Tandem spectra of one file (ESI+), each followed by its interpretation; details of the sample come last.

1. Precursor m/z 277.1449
{"data": [[119.0863, 32, "C9H11+ loss of C7H10O4"], [133.1019, 35], [145.1019, 37, "C11H13+ loss of C5H8O4"], [157.1019, 32, "C12H13+ loss of C4H8O4"], [171.1177, 36, "C13H15+ loss of C3H6O4"], [189.1283, 38, "C13H17O+ loss of C3H4O3"], [217.1228, 55, "C14H17O2+ loss of C2H4O2"], [231.1387, 63, "C15H19O2+ loss of CH2O2"], [259.1331, 47, "C16H19O3+ loss of H2O"], [277.1457, 100, "precursor"]]}
Interpretation: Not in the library, but it fragments like parthenolide (C=C1C(=O)OC2C1CCC(C)=CCCC1(C)OC21) offset by +27.9949 = +CO. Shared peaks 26, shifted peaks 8. Ion C16H21O4+, neutral C16H20O4. The formula is firmer than the structure. RT 7.2 min.

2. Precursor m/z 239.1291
{"data": [[85.0295, 60, "C4H5O2+ loss of C9H14O2"], [107.0501, 100, "C7H7O+ loss of C6H12O3"], [107.0864, 57, "C8H11+ loss of C5H8O4"], [109.0658, 70, "C7H9O+ loss of C6H10O3"], [137.0968, 60, "C9H13O+ loss of C4H6O3"], [165.0918, 85, "C10H13O2+ loss of C3H6O2"], [167.0711, 71, "C9H11O3+ loss of C4H8O"], [179.1075, 82, "C11H15O2+ loss of C2H4O2"], [221.1178, 64, "C13H17O3+ loss of H2O"], [239.1291, 80, "precursor"]]}
Interpretation: Composition C13H19O4+; not identified further. RT 7.4 min.

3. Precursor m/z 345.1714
{"data": [[81.0710, 34, "C6H9+"], [93.0709, 34, "C7H9+"], [95.0866, 31, "C7H11+"], [107.0865, 30, "C8H11+"], [119.0863, 28, "C9H11+"], [281.1544, 30, "C19H21O2+ loss of CH2O2 + H2O"], [285.1499, 33, "C18H21O3+ loss of C2H4O2"], [299.1660, 50, "C19H23O3+ loss of CH2O2"], [327.1606, 48, "C20H23O4+ loss of H2O"], [345.1723, 100, "precursor"]]}
Interpretation: Composition C20H25O5+; not identified further. RT 7.3 min.

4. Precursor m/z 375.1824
{"data": [[81.0709, 40, "C6H9+"], [107.0867, 39, "C8H11+"], [109.0658, 45, "C7H9O+"], [133.1020, 36], [157.1020, 37, "C12H13+"], [269.1555, 39, "C18H21O2+ loss of C3H6O4"], [315.1613, 37, "C19H23O4+ loss of C2H4O2"], [329.1768, 49, "C20H25O4+ loss of CH2O2"], [357.1729, 60, "C21H25O5+ loss of H2O"], [375.1836, 100, "precursor"]]}
Interpretation: Composition C21H27O6+; not identified further. RT 7.0 min.

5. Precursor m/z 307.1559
{"data": [[69.0710, 36, "C5H9+"], [107.0865, 35, "C8H11+"], [145.1019, 33, "C11H13+ loss of C6H10O5"], [159.1176, 35, "C12H15+ loss of C5H8O5"], [187.1125, 35, "C13H15O+ loss of C4H8O4"], [201.1281, 33, "C14H17O+ loss of C3H6O4"], [229.1234, 33, "C15H17O2+ loss of C2H6O3"], [261.1501, 49, "C16H21O3+ loss of CH2O2"], [289.1449, 51, "C17H21O4+ loss of H2O"], [307.1561, 100, "precursor"]]}
Interpretation: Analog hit: a known compound | CC(C(=O)O)=C1CCC2(C)CCC(=O)C(C)C2C1=O | [M+H]+ | delta +42.0106 | +C2H2O. (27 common, 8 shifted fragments) Likely C17H22O5, observed as [M+H]+. The link is tentative. RT 7.2 min.

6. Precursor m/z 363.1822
{"data": [[93.0710, 43, "C7H9+"], [120.0583, 78, "C8H8O+•"], [123.0814, 43], [285.1501, 44, "C18H21O3+ loss of C2H6O3"], [299.1654, 72, "C19H23O3+ loss of CH2O2 + H2O"], [303.1615, 44, "C18H23O4+ loss of C2H4O2"], [317.1768, 53, "C19H25O4+ loss of CH2O2"], [327.1606, 42, "C20H23O4+ loss of 2 H2O"], [345.1719, 81, "C20H25O5+ loss of H2O"], [363.1833, 100, "precursor"]]}
Interpretation: Ion C20H27O6+, likely [M+H]+ of C20H26O6; structure open. RT 7.4 min.

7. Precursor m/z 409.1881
{"data": [[81.0712, 95, "C6H9+"], [95.0499, 74, "C6H7O+"], [105.0707, 87, "C8H9+"], [107.0866, 82, "C8H11+"], [109.0658, 74, "C7H9O+"], [119.0862, 99, "C9H11+"], [133.1015, 82], [145.1018, 77, "C11H13+"], [313.1454, 77, "C19H21O4+ loss of C2H8O4"], [391.1773, 100, "C21H27O7+ loss of H2O"]]}
Interpretation: Ion C21H29O8+, likely [M+H]+ of C21H28O8; structure open. RT 7.0 min.

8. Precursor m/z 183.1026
{"data": [[79.0553, 6, "C6H7+ loss of C4H8O3"], [95.0865, 13, "C7H11+ loss of C3H4O3"], [99.0450, 31, "C5H7O2+ loss of C5H8O"], [105.0708, 11, "C8H9+ loss of C2H6O3"], [109.0657, 18, "C7H9O+ loss of C3H6O2"], [123.0812, 100], [137.0967, 13, "C9H13O+ loss of CH2O2"], [151.0761, 14, "C9H11O2+ loss of CH4O"], [165.0918, 18, "C10H13O2+ loss of H2O"], [183.1026, 27, "precursor"]]}
Interpretation: Composition C10H15O3+; not identified further. RT 7.3 min.

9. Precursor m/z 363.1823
{"data": [[81.0709, 40, "C6H9+"], [95.0866, 39, "C7H11+"], [215.1080, 41, "C14H15O2+ loss of C6H12O4"], [257.1549, 43, "C17H21O2+ loss of C3H6O4"], [285.1510, 41, "C18H21O3+ loss of C2H6O3"], [299.1672, 53, "C19H23O3+ loss of CH2O2 + H2O"], [317.1405, 42, "C18H21O5+ loss of C2H6O"], [317.1776, 52, "C19H25O4+ loss of CH2O2"], [345.1734, 76, "C20H25O5+ loss of H2O"], [363.1838, 100, "precursor"]]}
Interpretation: Composition C20H27O6+; not identified further. RT 7.1 min.

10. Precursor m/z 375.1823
{"data": [[81.0709, 41, "C6H9+"], [93.0709, 37, "C7H9+"], [95.0867, 37, "C7H11+"], [107.0865, 40, "C8H11+"], [121.1016, 36], [297.1500, 41, "C19H21O3+ loss of C2H6O3"], [315.1603, 37, "C19H23O4+ loss of C2H4O2"], [329.1774, 43, "C20H25O4+ loss of CH2O2"], [357.1719, 56, "C21H25O5+ loss of H2O"], [375.1834, 100, "precursor"]]}
Interpretation: Composition C21H27O6+; not identified further. RT 7.4 min.

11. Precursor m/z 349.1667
{"data": [[119.0864, 36, "C9H11+"], [173.0972, 34, "C12H13O+ loss of C7H12O5"], [229.1235, 36, "C15H17O2+ loss of C4H8O4"], [243.1386, 46, "C16H19O2+ loss of C3H6O4"], [271.1345, 35, "C17H19O3+ loss of C2H6O3"], [285.1496, 46, "C18H21O3+ loss of CH2O2 + H2O"], [289.1455, 38, "C17H21O4+ loss of C2H4O2"], [303.1609, 45, "C18H23O4+ loss of CH2O2"], [331.1556, 67, "C19H23O5+ loss of H2O"], [349.1673, 100, "precursor"]]}
Interpretation: Composition C19H25O6+; not identified further. RT 7.0 min.

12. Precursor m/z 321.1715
{"data": [[91.0553, 80, "C7H7+"], [95.0865, 27, "C7H11+"], [107.0865, 27, "C8H11+"], [228.2333, 28], [243.1391, 28, "C16H19O2+ loss of C2H6O3"], [257.1554, 35, "C17H21O2+ loss of CH2O2 + H2O"], [261.1489, 33, "C16H21O3+ loss of C2H4O2"], [275.1658, 33, "C17H23O3+ loss of CH2O2"], [303.1609, 59, "C18H23O4+ loss of H2O"], [321.1717, 100, "precursor"]]}
Interpretation: Ion C18H25O5+, likely [M+H]+ of C18H24O5; structure open. RT 7.4 min.

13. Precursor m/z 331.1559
{"data": [[157.1016, 31, "C12H13+ loss of C7H10O5"], [167.0713, 55, "C9H11O3+ loss of C10H12O2"], [198.1862, 45], [225.1282, 38, "C16H17O+ loss of C3H6O4"], [267.1387, 31, "C18H19O2+ loss of CH2O2 + H2O"], [271.1341, 41, "C17H19O3+ loss of C2H4O2"], [285.1497, 65, "C18H21O3+ loss of CH2O2"], [313.1450, 41, "C19H21O4+ loss of H2O"], [313.1810, 36], [331.1564, 100, "precursor"]]}
Interpretation: Composition C19H23O5+; not identified further. RT 7.1 min.

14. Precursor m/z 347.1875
{"data": [[81.0710, 42, "C6H9+"], [107.0864, 41, "C8H11+"], [171.1174, 44, "C13H15+ loss of C7H12O5"], [241.1237, 45, "C16H17O2+ loss of C4H10O3"], [283.1706, 42, "C19H23O2+ loss of CH2O2 + H2O"], [287.1331, 42], [301.1460, 66, "C18H21O4+ loss of C2H6O"], [329.1408, 58], [329.1767, 53, "C20H25O4+ loss of H2O"], [347.1880, 100, "precursor"]]}
Interpretation: Composition C20H27O5+; not identified further. RT 6.9 min.

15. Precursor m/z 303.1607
{"data": [[81.0710, 29, "C6H9+"], [95.0866, 26, "C7H11+"], [119.0864, 28, "C9H11+ loss of C9H12O4"], [157.1018, 25, "C12H13+ loss of C6H10O4"], [197.1333, 25, "C15H17+ loss of C3H6O4"], [243.1387, 40, "C16H19O2+ loss of C2H4O2"], [257.1270, 26], [257.1551, 58, "C17H21O2+ loss of CH2O2"], [285.1499, 42, "C18H21O3+ loss of H2O"], [303.1615, 100, "precursor"]]}
Interpretation: Composition C18H23O4+; not identified further. RT 7.4 min.

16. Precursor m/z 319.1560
{"data": [[91.0552, 53, "C7H7+"], [213.1285, 41, "C15H17O+ loss of C3H6O4"], [255.1393, 44, "C17H19O2+ loss of CH2O2 + H2O"], [258.1336, 67], [259.1350, 59, "C16H19O3+ loss of C2H4O2"], [273.1501, 56, "C17H21O3+ loss of CH2O2"], [286.1285, 46], [301.1454, 82, "C18H21O4+ loss of H2O"], [303.0463, 41], [319.1561, 100, "precursor"]]}
Interpretation: Composition C18H23O5+; not identified further. RT 7.4 min.

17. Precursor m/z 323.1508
{"data": [[81.0711, 100, "C6H9+"], [93.0709, 55, "C7H9+"], [109.0657, 90, "C7H9O+"], [123.0813, 60], [133.1019, 58], [217.1231, 59, "C14H17O2+ loss of C3H6O4"], [235.1333, 52, "C14H19O3+ loss of C3H4O3"], [245.1183, 53, "C15H17O3+ loss of C2H6O3"], [305.1400, 71, "C17H21O5+ loss of H2O"], [323.1509, 100, "precursor"]]}
Interpretation: Ion C17H23O6+, likely [M+H]+ of C17H22O6; structure open. RT 7.0 min.

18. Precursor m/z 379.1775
{"data": [[93.0709, 50, "C7H9+"], [95.0865, 53, "C7H11+"], [107.0865, 55, "C8H11+"], [119.0863, 50, "C9H11+"], [121.1021, 54], [123.0814, 57], [125.0969, 65, "C8H13O+"], [315.1606, 48, "C19H23O4+ loss of CH2O2 + H2O"], [361.1662, 60, "C20H25O6+ loss of H2O"], [379.1765, 100, "precursor"]]}
Interpretation: Ion C20H27O7+, likely [M+H]+ of C20H26O7; structure open. RT 7.4 min.

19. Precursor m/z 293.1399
{"data": [[119.0863, 47, "C9H11+ loss of C7H10O5"], [123.0814, 51], [145.1018, 49, "C11H13+ loss of C5H8O5"], [159.1176, 51, "C12H15+ loss of C4H6O5"], [173.0970, 53, "C12H13O+ loss of C4H8O4"], [187.1124, 54, "C13H15O+ loss of C3H6O4"], [233.1170, 50], [247.1335, 52, "C15H19O3+ loss of CH2O2"], [275.1296, 48, "C16H19O4+ loss of H2O"], [293.1413, 100, "precursor"]]}
Interpretation: Composition C16H21O5+; not identified further. RT 7.2 min.

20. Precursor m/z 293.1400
{"data": [[93.0710, 41, "C7H9+"], [107.0865, 46, "C8H11+ loss of C8H10O5"], [123.0812, 51], [159.1175, 45, "C12H15+ loss of C4H6O5"], [173.0970, 44, "C12H13O+ loss of C4H8O4"], [187.1125, 55, "C13H15O+ loss of C3H6O4"], [233.1173, 53, "C14H17O3+ loss of C2H4O2"], [247.1337, 49, "C15H19O3+ loss of CH2O2"], [275.1299, 45, "C16H19O4+ loss of H2O"], [293.1407, 100, "precursor"]]}
Interpretation: Ion C16H21O5+, likely [M+H]+ of C16H20O5; structure open. RT 7.4 min.

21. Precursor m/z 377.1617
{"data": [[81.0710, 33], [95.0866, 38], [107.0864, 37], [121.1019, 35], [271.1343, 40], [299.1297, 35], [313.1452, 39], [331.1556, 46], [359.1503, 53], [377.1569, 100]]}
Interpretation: No annotation. RT 7.0 min.

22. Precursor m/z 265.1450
{"data": [[145.1017, 34, "C11H13+ loss of C4H8O4"], [159.1177, 42, "C12H15+ loss of C3H6O4"], [163.0760, 34, "C10H11O2+ loss of C5H10O2"], [187.1127, 36, "C13H15O+ loss of C2H6O3"], [205.0864, 40, "C12H13O3+ loss of C3H8O"], [205.1231, 63, "C13H17O2+ loss of C2H4O2"], [219.1386, 46, "C14H19O2+ loss of CH2O2"], [233.1182, 73, "C14H17O3+ loss of CH4O"], [247.1339, 64, "C15H19O3+ loss of H2O"], [265.1453, 100, "precursor"]]}
Interpretation: Composition C15H21O4+; not identified further. RT 6.9 min.

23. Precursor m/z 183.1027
{"data": [[81.0710, 11, "C6H9+ loss of C4H6O3"], [95.0866, 27, "C7H11+ loss of C3H4O3"], [105.0709, 9, "C8H9+ loss of C2H6O3"], [109.0657, 100, "C7H9O+ loss of C3H6O2"], [113.9646, 11], [123.0813, 88], [137.0968, 12, "C9H13O+ loss of CH2O2"], [151.0761, 22, "C9H11O2+ loss of CH4O"], [165.0918, 12, "C10H13O2+ loss of H2O"], [183.1024, 15, "precursor"]]}
Interpretation: Composition C10H15O3+; not identified further. RT 7.1 min.

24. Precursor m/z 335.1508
{"data": [[83.0503, 33, "C5H7O+"], [229.1237, 48, "C15H17O2+ loss of C3H6O4"], [243.1392, 40, "C16H19O2+ loss of C2H4O4"], [257.1178, 38, "C16H17O3+ loss of C2H6O3"], [271.1348, 44, "C17H19O3+ loss of CH2O2 + H2O"], [275.1300, 35, "C16H19O4+ loss of C2H4O2"], [289.1452, 60, "C17H21O4+ loss of CH2O2"], [317.1401, 60, "C18H21O5+ loss of H2O"], [317.1768, 53], [335.1506, 100, "precursor"]]}
Interpretation: Composition C18H23O6+; not identified further. RT 7.0 min.

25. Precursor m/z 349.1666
{"data": [[107.0864, 45, "C8H11+"], [119.0862, 36, "C9H11+"], [145.1019, 38, "C11H13+"], [243.1388, 49, "C16H19O2+ loss of C3H6O4"], [257.1546, 40, "C17H21O2+ loss of C2H4O4"], [285.1497, 52, "C18H21O3+ loss of CH2O2 + H2O"], [303.1606, 58, "C18H23O4+ loss of CH2O2"], [331.1560, 68, "C19H23O5+ loss of H2O"], [331.1928, 36], [349.1667, 100, "precursor"]]}
Interpretation: Ion C19H25O6+, likely [M+H]+ of C19H24O6; structure open. RT 7.2 min.

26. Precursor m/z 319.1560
{"data": [[107.0865, 26, "C8H11+"], [119.0865, 26, "C9H11+"], [157.1017, 28, "C12H13+ loss of C6H10O5"], [171.1175, 30, "C13H15+ loss of C5H8O5"], [213.1283, 30, "C15H17O+ loss of C3H6O4"], [255.1393, 29, "C17H19O2+ loss of CH2O2 + H2O"], [259.1340, 31, "C16H19O3+ loss of C2H4O2"], [273.1502, 51, "C17H21O3+ loss of CH2O2"], [301.1453, 55, "C18H21O4+ loss of H2O"], [319.1567, 100, "precursor"]]}
Interpretation: Composition C18H23O5+; not identified further. RT 7.1 min.

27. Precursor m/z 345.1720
{"data": [[69.0711, 51, "C5H9+"], [81.0711, 31, "C6H9+"], [95.0867, 34, "C7H11+"], [107.0866, 30, "C8H11+"], [211.1136, 24, "C15H15O+ loss of C5H10O4"], [239.1448, 27, "C17H19O+ loss of C3H6O4"], [285.1505, 29, "C18H21O3+ loss of C2H4O2"], [299.1664, 41, "C19H23O3+ loss of CH2O2"], [327.1613, 51, "C20H23O4+ loss of H2O"], [345.1728, 100, "precursor"]]}
Interpretation: Composition C20H25O5+; not identified further. RT 7.1 min.

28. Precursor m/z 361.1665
{"data": [[81.0710, 41, "C6H9+"], [95.0865, 45, "C7H11+"], [107.0864, 40, "C8H11+"], [120.0583, 71, "C8H8O+•"], [269.1552, 38, "C18H21O2+ loss of C2H4O4"], [297.1505, 37, "C19H21O3+ loss of CH2O2 + H2O"], [301.1453, 35, "C18H21O4+ loss of C2H4O2"], [315.1608, 48, "C19H23O4+ loss of CH2O2"], [343.1563, 62, "C20H23O5+ loss of H2O"], [361.1666, 100, "precursor"]]}
Interpretation: Ion C20H25O6+, likely [M+H]+ of C20H24O6; structure open. RT 7.5 min.

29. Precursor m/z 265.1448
{"data": [[119.0864, 32, "C9H11+ loss of C6H10O4"], [159.1177, 35, "C12H15+ loss of C3H6O4"], [163.0761, 32, "C10H11O2+ loss of C5H10O2"], [187.1126, 33, "C13H15O+ loss of C2H6O3"], [191.0707, 36, "C11H11O3+ loss of C4H10O"], [191.1075, 33, "C12H15O2+ loss of C3H6O2"], [205.1230, 53, "C13H17O2+ loss of C2H4O2"], [219.1384, 43, "C14H19O2+ loss of CH2O2"], [247.1335, 63, "C15H19O3+ loss of H2O"], [265.1449, 100, "precursor"]]}
Interpretation: Composition C15H21O4+; not identified further. RT 7.3 min.

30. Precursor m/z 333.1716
{"data": [[107.0865, 43, "C8H11+"], [157.1020, 39, "C12H13+ loss of C7H12O5"], [227.1078, 37, "C15H15O2+ loss of C4H10O3"], [269.1560, 40, "C18H21O2+ loss of CH2O2 + H2O"], [287.1299, 39, "C17H19O4+ loss of C2H6O"], [287.1659, 63, "C18H23O3+ loss of CH2O2"], [301.1187, 45], [315.1246, 37], [315.1609, 71, "C19H23O4+ loss of H2O"], [333.1723, 100, "precursor"]]}
Interpretation: Composition C19H25O5+; not identified further. RT 7.0 min.

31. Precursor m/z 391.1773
{"data": [[107.0867, 42, "C8H11+"], [109.0657, 41, "C7H9O+"], [121.0656, 40, "C8H9O+"], [145.1019, 39, "C11H13+"], [149.0240, 71, "C8H5O3+"], [285.1499, 42, "C18H21O3+ loss of C3H6O4"], [327.1604, 59, "C20H23O4+ loss of CH2O2 + H2O"], [345.1721, 62, "C20H25O5+ loss of CH2O2"], [373.1685, 63, "C21H25O6+ loss of H2O"], [391.1795, 100, "precursor"]]}
Interpretation: Ion C21H27O7+, likely [M+H]+ of C21H26O7; structure open. RT 7.0 min.

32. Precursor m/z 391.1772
{"data": [[81.0709, 40, "C6H9+"], [95.0866, 36, "C7H11+"], [107.0865, 44, "C8H11+"], [109.0657, 40, "C7H9O+"], [149.0241, 79, "C8H5O3+"], [313.1460, 34, "C19H21O4+ loss of C2H6O3"], [331.1570, 37, "C19H23O5+ loss of C2H4O2"], [345.1728, 48, "C20H25O5+ loss of CH2O2"], [373.1654, 62, "C21H25O6+ loss of H2O"], [391.1751, 100, "precursor"]]}
Interpretation: Ion C21H27O7+, likely [M+H]+ of C21H26O7; structure open. RT 7.3 min.

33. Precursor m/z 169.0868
{"data": [[67.0554, 13, "C5H7+ loss of C4H6O3"], [81.0710, 49, "C6H9+ loss of C3H4O3"], [95.0865, 20, "C7H11+ loss of C2H2O3"], [109.0657, 77, "C7H9O+ loss of C2H4O2"], [113.0606, 12, "C6H9O2+ loss of C3H4O"], [123.0812, 100], [123.1175, 24], [141.0916, 16, "C8H13O2+ loss of CO"], [151.0760, 22, "C9H11O2+ loss of H2O"], [169.0866, 65, "precursor"]]}
Interpretation: Composition C9H13O3+; not identified further. RT 7.4 min.

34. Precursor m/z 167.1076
{"data": [[57.0347, 30, "C3H5O+ loss of C7H10O"], [79.0554, 31, "C6H7+ loss of C4H8O2"], [93.0709, 44, "C7H9+ loss of C3H6O2"], [95.0502, 22, "C6H7O+ loss of C4H8O"], [105.0709, 25, "C8H9+ loss of C2H6O2"], [107.0501, 65, "C7H7O+ loss of C3H8O"], [107.0865, 100, "C8H11+ loss of C2H4O2"], [121.1020, 61], [149.0968, 84, "C10H13O+ loss of H2O"], [167.1074, 57, "precursor"]]}
Interpretation: Ion C10H15O2+, likely [M+H]+ of C10H14O2; structure open. RT 7.0 min.

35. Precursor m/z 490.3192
{"data": [[81.0710, 5, "C6H9+"], [93.0709, 7, "C7H9+"], [95.0866, 5, "C7H11+"], [107.0868, 5, "C8H11+"], [109.0657, 4, "C7H9O+"], [110.0974, 97, "C7H12N+"], [416.3172, 10, "C26H42NO3+ loss of C2H2O3"], [472.3084, 36, "C28H42NO5+ loss of H2O"], [473.3126, 7], [490.3193, 100, "precursor"]]}
Interpretation: Composition C28H44NO6+; not identified further. RT 7.1 min.

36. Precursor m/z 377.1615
{"data": [[95.0503, 41, "C6H7O+"], [95.0865, 44, "C7H11+"], [107.0863, 48, "C8H11+"], [119.0861, 46, "C9H11+"], [173.0969, 41, "C12H13O+"], [285.1500, 41, "C18H21O3+ loss of C2H4O4"], [331.1559, 49, "C19H23O5+ loss of CH2O2"], [359.1495, 58, "C20H23O6+ loss of H2O"], [359.1888, 50], [377.1606, 100, "precursor"]]}
Interpretation: Composition C20H25O7+; not identified further. RT 7.2 min.

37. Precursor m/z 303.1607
{"data": [[157.1021, 32, "C12H13+ loss of C6H10O4"], [171.1176, 32, "C13H15+ loss of C5H8O4"], [173.0970, 28, "C12H13O+ loss of C6H10O3"], [197.1333, 27, "C15H17+ loss of C3H6O4"], [215.1066, 28], [243.1390, 47, "C16H19O2+ loss of C2H4O2"], [257.1266, 31], [257.1554, 57, "C17H21O2+ loss of CH2O2"], [285.1505, 40, "C18H21O3+ loss of H2O"], [303.1619, 100, "precursor"]]}
Interpretation: Composition C18H23O4+; not identified further. RT 7.0 min.

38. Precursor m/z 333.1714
{"data": [[95.0865, 31, "C7H11+"], [107.0864, 38, "C8H11+"], [109.1020, 30, "C8H13+"], [119.0865, 31, "C9H11+"], [171.1173, 31, "C13H15+ loss of C6H10O5"], [269.1542, 34, "C18H21O2+ loss of CH2O2 + H2O"], [273.1497, 30, "C17H21O3+ loss of C2H4O2"], [287.1651, 47, "C18H23O3+ loss of CH2O2"], [315.1600, 55, "C19H23O4+ loss of H2O"], [333.1712, 100, "precursor"]]}
Interpretation: Composition C19H25O5+; not identified further. RT 7.4 min.

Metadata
Source given for the study: environmental samples
Preparation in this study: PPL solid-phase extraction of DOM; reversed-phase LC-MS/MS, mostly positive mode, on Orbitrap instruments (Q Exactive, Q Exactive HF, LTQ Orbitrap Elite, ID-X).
Extract: PPL solid-phase extraction
Method: laboratory 12
Material: algae extract 45% in marine DOM
Project: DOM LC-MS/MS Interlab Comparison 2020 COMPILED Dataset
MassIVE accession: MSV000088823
